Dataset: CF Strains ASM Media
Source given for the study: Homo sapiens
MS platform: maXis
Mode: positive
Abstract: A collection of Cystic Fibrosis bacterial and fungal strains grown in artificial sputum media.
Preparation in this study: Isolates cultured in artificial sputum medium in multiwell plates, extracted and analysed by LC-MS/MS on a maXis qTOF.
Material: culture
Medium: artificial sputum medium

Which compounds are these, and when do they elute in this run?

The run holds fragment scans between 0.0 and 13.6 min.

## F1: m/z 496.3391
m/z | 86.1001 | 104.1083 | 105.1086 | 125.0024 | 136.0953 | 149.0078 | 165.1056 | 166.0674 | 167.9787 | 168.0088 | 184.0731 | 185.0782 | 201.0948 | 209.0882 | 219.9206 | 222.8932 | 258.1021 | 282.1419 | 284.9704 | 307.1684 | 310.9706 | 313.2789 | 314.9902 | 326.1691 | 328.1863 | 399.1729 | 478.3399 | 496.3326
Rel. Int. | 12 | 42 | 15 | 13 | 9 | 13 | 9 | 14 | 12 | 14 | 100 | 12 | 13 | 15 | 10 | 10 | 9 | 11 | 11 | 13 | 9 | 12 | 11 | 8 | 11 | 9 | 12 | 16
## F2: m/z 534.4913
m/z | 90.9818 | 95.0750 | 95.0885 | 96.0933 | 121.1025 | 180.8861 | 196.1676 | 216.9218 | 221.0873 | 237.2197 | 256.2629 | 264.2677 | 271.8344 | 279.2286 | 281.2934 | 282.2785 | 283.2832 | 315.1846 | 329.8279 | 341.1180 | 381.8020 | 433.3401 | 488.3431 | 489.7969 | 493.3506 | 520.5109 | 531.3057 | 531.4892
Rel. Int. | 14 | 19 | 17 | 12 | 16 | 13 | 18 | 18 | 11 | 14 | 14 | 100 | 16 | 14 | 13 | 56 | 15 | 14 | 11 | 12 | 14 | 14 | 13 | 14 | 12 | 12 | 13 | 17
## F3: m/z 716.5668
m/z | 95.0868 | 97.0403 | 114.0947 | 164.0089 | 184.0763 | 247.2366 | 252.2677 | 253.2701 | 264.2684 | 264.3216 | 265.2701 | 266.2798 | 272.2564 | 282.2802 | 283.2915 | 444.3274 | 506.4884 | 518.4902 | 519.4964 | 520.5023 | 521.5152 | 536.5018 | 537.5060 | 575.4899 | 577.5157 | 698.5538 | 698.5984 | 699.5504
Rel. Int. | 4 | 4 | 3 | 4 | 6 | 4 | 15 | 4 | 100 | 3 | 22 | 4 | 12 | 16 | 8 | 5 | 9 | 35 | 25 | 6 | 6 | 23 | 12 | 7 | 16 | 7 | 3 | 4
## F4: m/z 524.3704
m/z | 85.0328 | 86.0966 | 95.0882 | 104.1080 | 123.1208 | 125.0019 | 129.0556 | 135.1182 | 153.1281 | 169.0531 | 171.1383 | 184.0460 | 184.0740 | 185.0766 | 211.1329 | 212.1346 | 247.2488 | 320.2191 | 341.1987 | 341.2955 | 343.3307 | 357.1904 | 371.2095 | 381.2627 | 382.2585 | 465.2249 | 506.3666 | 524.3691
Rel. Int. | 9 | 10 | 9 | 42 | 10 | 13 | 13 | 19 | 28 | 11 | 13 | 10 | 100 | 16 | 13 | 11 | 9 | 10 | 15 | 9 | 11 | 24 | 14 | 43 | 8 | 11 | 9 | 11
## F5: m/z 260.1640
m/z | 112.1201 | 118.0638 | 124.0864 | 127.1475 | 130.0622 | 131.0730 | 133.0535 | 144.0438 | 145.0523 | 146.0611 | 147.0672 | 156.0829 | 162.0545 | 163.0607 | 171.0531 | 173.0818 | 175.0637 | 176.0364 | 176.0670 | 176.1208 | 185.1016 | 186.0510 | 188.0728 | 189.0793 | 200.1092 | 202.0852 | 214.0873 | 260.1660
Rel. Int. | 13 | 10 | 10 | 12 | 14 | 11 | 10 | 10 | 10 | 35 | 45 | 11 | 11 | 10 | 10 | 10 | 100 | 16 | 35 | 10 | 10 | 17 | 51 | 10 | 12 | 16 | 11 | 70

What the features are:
F1 (496.3391): lysophosphatidylcholine; LPC 16:0; C24H50NO7P; [M+H]+. Branching and the place of the chain on the backbone are not determined. Elutes at 6.74 min.
Assigned peaks: 104.1083 = C5H14NO+; 184.0731 = C5H15NO4P+; 307.1684 = C14H28O5P+; 328.1863 = C13H31NO6P+
F2 (534.4913): [M+H]+ of Cer 18:1;O2/16:2, C34H63NO3 (rule-based lipid annotation). Double-bond positions are not determined. Elutes at 12.44 min.
Assigned peaks: 121.1025 = C9H13+; 237.2197 = C16H29O+; 256.2629 = C16H34NO+; 264.2677 = C18H34N+; 282.2785 = C18H36NO+
F3 (716.5668): C40H77NO9, [M+H]+: HexCer 34:1;O3 or an isomer (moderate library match). Sum composition; the individual chains are not resolved. Elutes at 10.66 min.
Assigned peaks: 184.0763 = C12H10NO+; 252.2677 = C17H34N+; 264.2684 = C18H34N+; 272.2564 = C16H34NO2+; 282.2802 = C18H36NO+; 518.4902 = C34H64NO2+; 536.5018 = C34H66NO3+; 575.4899 = C33H67O7+
F4 (524.3704): lysophosphatidylcholine; LPC 18:0; C26H54NO7P; [M+H]+. The spectrum gives chain length, not branching or attachment site. Elutes at 7.38 min.
Assigned peaks: 86.0966 = C5H12N+; 104.1080 = C5H14NO+; 129.0556 = C6H9O3+; 135.1182 = C10H15+; 153.1281 = C10H17O+; 171.1383 = C10H19O2+; 184.0740 = C5H15NO4P+; 211.1329 = C12H19O3+; 524.3691 = precursor
F5 (260.1640): C16H22NO2+; most likely C16H21NO2 as [M+H]+. No structure assigned. Class: Quinolines and derivatives. Estimated probability 0.93. Elutes at 9.11 min.
Assigned peaks: 118.0638 = C8H8N+; 144.0438 = C9H6NO+; 146.0611 = C9H8NO+; 162.0545 = C9H8NO2+; 202.0852 = C12H12NO2+; 260.1660 = precursor
Structure candidates for C16H21NO2 [M+H]+, most likely first: 2-heptyl-3-hydroxy-4(1H)-Quinolone, CCCCCCCc1nc2ccccc2c(O)c1O, p=0.18; not listed, p=0.82
